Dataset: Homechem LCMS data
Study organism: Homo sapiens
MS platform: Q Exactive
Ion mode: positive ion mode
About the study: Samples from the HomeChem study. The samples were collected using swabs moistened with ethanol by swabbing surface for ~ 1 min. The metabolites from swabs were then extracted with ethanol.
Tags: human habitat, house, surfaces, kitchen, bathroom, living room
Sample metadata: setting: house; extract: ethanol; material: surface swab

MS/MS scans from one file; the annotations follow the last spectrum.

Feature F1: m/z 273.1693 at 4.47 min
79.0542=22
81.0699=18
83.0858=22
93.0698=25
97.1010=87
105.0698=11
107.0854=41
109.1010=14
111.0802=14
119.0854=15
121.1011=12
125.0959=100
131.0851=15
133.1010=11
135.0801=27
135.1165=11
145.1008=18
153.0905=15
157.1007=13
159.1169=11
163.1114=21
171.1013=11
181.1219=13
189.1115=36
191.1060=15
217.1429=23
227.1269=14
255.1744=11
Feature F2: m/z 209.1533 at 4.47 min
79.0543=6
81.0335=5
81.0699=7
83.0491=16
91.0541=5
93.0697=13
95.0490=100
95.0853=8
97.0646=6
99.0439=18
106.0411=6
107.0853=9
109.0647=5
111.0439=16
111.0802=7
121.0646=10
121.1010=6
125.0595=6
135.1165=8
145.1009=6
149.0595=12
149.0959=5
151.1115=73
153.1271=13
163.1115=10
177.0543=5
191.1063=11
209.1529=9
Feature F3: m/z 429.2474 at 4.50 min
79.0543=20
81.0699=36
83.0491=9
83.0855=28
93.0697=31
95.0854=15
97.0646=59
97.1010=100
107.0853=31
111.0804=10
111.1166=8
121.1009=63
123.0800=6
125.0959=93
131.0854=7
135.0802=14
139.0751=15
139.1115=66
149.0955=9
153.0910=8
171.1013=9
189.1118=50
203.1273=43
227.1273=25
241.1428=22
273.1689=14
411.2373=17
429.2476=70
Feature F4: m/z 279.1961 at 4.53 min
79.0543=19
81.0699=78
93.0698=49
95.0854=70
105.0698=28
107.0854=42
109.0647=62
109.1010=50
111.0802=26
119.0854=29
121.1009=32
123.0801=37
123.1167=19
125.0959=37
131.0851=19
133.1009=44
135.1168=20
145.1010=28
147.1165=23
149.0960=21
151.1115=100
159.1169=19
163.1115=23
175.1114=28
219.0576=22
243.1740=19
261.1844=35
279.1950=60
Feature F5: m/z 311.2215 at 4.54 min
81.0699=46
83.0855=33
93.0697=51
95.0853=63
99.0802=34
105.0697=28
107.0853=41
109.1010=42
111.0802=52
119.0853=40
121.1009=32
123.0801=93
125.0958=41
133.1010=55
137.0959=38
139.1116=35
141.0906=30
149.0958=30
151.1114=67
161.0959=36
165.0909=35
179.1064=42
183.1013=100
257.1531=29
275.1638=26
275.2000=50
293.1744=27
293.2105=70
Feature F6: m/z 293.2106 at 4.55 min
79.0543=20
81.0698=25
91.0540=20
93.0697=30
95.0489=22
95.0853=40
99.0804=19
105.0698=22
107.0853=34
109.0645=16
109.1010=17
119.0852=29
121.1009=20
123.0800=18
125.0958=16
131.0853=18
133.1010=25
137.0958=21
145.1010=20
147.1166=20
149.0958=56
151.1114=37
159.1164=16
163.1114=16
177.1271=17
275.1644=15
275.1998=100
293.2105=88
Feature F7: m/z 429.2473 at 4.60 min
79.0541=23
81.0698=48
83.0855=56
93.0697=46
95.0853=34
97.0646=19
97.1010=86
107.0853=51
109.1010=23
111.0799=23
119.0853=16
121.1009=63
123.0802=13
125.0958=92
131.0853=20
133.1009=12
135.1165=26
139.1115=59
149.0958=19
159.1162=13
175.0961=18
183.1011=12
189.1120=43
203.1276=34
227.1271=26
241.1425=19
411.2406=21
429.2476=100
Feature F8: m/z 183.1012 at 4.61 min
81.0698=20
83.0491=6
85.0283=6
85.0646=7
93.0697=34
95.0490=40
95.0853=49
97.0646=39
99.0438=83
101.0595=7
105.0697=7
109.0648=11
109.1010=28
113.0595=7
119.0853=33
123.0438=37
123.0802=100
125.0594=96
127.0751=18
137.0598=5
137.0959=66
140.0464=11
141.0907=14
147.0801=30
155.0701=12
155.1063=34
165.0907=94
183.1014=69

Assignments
F1 (273.1693): Ion formula probably C14H25O5+.
Peaks: 79.0542 C6H7+ | 81.0699 C6H9+ | 83.0858 C6H11+ | 93.0698 C7H9+ | 97.1010 C7H13+ | 105.0698 C8H9+ | 107.0854 C8H11+ | 109.1010 C8H13+ | 111.0802 C7H11O+ | 119.0854 C9H11+ | 121.1011 C9H13+ | 131.0851 C10H11+ | 133.1010 C10H13+ | 135.1165 C10H15+ | 145.1008 C11H13+ | 153.0905 C9H13O2+ | 157.1007 C12H13+ | 159.1169 C12H15+ | 163.1114 C11H15O+ | 171.1013 C9H15O3+ | 181.1219 C11H17O2+ (loss of C3H8O3) | 189.1115 C9H17O4+ (loss of C5H8O) | 191.1060 C12H15O2+ (loss of C2H10O3) | 217.1429 C11H21O4+ (loss of C3H4O) | 227.1269 C12H19O4+ (loss of C2H6O)
F2 (209.1533): The ion is C13H21O2+.
Peaks: 79.0543 C6H7+ | 81.0335 C5H5O+ | 81.0699 C6H9+ | 83.0491 C5H7O+ | 91.0541 C7H7+ | 93.0697 C7H9+ | 95.0490 C6H7O+ | 95.0853 C7H11+ | 97.0646 C6H9O+ | 99.0439 C5H7O2+ | 107.0853 C8H11+ | 109.0647 C7H9O+ | 111.0439 C6H7O2+ (loss of C7H14) | 111.0802 C7H11O+ (loss of C6H10O) | 121.0646 C8H9O+ (loss of C5H12O) | 121.1010 C9H13+ (loss of C4H8O2) | 125.0595 C7H9O2+ (loss of C6H12) | 135.1165 C10H15+ (loss of C3H6O2) | 145.1009 C11H13+ (loss of C2H8O2) | 149.0959 C10H13O+ (loss of C3H8O) | 151.1115 C10H15O+ (loss of C3H6O) | 153.1271 C10H17O+ (loss of C3H4O) | 163.1115 C11H15O+ (loss of C2H6O) | 209.1529 precursor
F3 (429.2474): The ion is C22H37O8+.
Peaks: 79.0543 C6H7+ | 81.0699 C6H9+ | 83.0491 C5H7O+ | 83.0855 C6H11+ | 93.0697 C7H9+ | 95.0854 C7H11+ | 97.0646 C6H9O+ | 97.1010 C7H13+ | 107.0853 C8H11+ | 111.0804 C7H11O+ | 111.1166 C8H15+ | 121.1009 C9H13+ | 123.0800 C8H11O+ | 131.0854 C10H11+ | 139.0751 C8H11O2+ | 139.1115 C9H15O+ | 149.0955 C10H13O+ | 153.0910 C9H13O2+ | 171.1013 C9H15O3+ | 189.1118 C9H17O4+ | 203.1273 C10H19O4+ | 227.1273 C12H19O4+ | 241.1428 C13H21O4+ | 273.1689 C14H25O5+ | 411.2373 C22H35O7+ (loss of H2O) | 429.2476 precursor
F4 (279.1961): The ion is C17H27O3+.
Peaks: 79.0543 C6H7+ | 81.0699 C6H9+ | 93.0698 C7H9+ | 95.0854 C7H11+ | 105.0698 C8H9+ | 107.0854 C8H11+ | 109.0647 C7H9O+ | 109.1010 C8H13+ | 111.0802 C7H11O+ | 119.0854 C9H11+ | 121.1009 C9H13+ | 123.0801 C8H11O+ | 123.1167 C9H15+ | 131.0851 C10H11+ | 133.1009 C10H13+ | 135.1168 C10H15+ | 145.1010 C11H13+ | 147.1165 C11H15+ | 149.0960 C10H13O+ | 151.1115 C10H15O+ | 159.1169 C12H15+ | 163.1115 C11H15O+ | 175.1114 C12H15O+ | 243.1740 C17H23O+ (loss of 2 H2O) | 261.1844 C17H25O2+ (loss of H2O) | 279.1950 precursor
F5 (311.2215): The ion is C18H31O4+.
Peaks: 81.0699 C6H9+ | 83.0855 C6H11+ | 93.0697 C7H9+ | 95.0853 C7H11+ | 99.0802 C6H11O+ | 105.0697 C8H9+ | 107.0853 C8H11+ | 109.1010 C8H13+ | 111.0802 C7H11O+ | 119.0853 C9H11+ | 121.1009 C9H13+ | 123.0801 C8H11O+ | 133.1010 C10H13+ | 137.0959 C9H13O+ | 139.1116 C9H15O+ | 141.0906 C8H13O2+ | 149.0958 C10H13O+ | 151.1114 C10H15O+ | 161.0959 C11H13O+ | 165.0909 C10H13O2+ | 179.1064 C11H15O2+ | 183.1013 C10H15O3+ | 275.2000 C18H27O2+ (loss of 2 H2O) | 293.2105 C18H29O3+ (loss of H2O)
F6 (293.2106): The ion is C18H29O3+. Class: Fatty Acyls.
Peaks: 79.0543 C6H7+ | 81.0698 C6H9+ | 91.0540 C7H7+ | 93.0697 C7H9+ | 95.0489 C6H7O+ | 95.0853 C7H11+ | 99.0804 C6H11O+ | 105.0698 C8H9+ | 107.0853 C8H11+ | 109.0645 C7H9O+ | 109.1010 C8H13+ | 119.0852 C9H11+ | 121.1009 C9H13+ | 123.0800 C8H11O+ | 131.0853 C10H11+ | 133.1010 C10H13+ | 137.0958 C9H13O+ | 145.1010 C11H13+ | 147.1166 C11H15+ | 149.0958 C10H13O+ | 151.1114 C10H15O+ | 159.1164 C12H15+ | 163.1114 C11H15O+ | 177.1271 C12H17O+ | 275.1998 C18H27O2+ (loss of H2O) | 293.2105 precursor
F7 (429.2473): The ion is C22H37O8+. May be an in-source fragment.
Peaks: 79.0541 C6H7+ | 81.0698 C6H9+ | 83.0855 C6H11+ | 93.0697 C7H9+ | 95.0853 C7H11+ | 97.0646 C6H9O+ | 97.1010 C7H13+ | 107.0853 C8H11+ | 109.1010 C8H13+ | 111.0799 C7H11O+ | 119.0853 C9H11+ | 121.1009 C9H13+ | 123.0802 C8H11O+ | 131.0853 C10H11+ | 133.1009 C10H13+ | 135.1165 C10H15+ | 139.1115 C9H15O+ | 149.0958 C10H13O+ | 159.1162 C12H15+ | 175.0961 C8H15O4+ | 183.1011 C10H15O3+ | 189.1120 C9H17O4+ | 203.1276 C10H19O4+ | 227.1271 C12H19O4+ | 241.1425 C13H21O4+ | 429.2476 precursor
F8 (183.1012): The ion is C10H15O3+.
Peaks: 81.0698 C6H9+ | 83.0491 C5H7O+ | 85.0283 C4H5O2+ (loss of C6H10O) | 85.0646 C5H9O+ (loss of C5H6O2) | 93.0697 C7H9+ (loss of C3H6O3) | 95.0490 C6H7O+ (loss of C4H8O2) | 95.0853 C7H11+ (loss of C3H4O3) | 97.0646 C6H9O+ (loss of C4H6O2) | 99.0438 C5H7O2+ (loss of C5H8O) | 101.0595 C5H9O2+ (loss of C5H6O) | 105.0697 C8H9+ (loss of C2H6O3) | 109.0648 C7H9O+ (loss of C3H6O2) | 109.1010 C8H13+ (loss of C2H2O3) | 113.0595 C6H9O2+ (loss of C4H6O) | 119.0853 C9H11+ (loss of CH2O2 + H2O) | 123.0438 C7H7O2+ (loss of C3H8O) | 123.0802 C8H11O+ (loss of C2H4O2) | 125.0594 C7H9O2+ (loss of C3H6O) | 127.0751 C7H11O2+ (loss of C3H4O) | 137.0598 C8H9O2+ (loss of C2H6O) | 137.0959 C9H13O+ (loss of CH2O2) | 140.0464 C7H8O3+• | 141.0907 C8H13O2+ (loss of C2H2O) | 147.0801 C10H11O+ (loss of 2 H2O) | 155.0701 C8H11O3+ (loss of C2H4) | 155.1063 C9H15O2+ (loss of CO) | 165.0907 C10H13O2+ (loss of H2O) | 183.1014 precursor
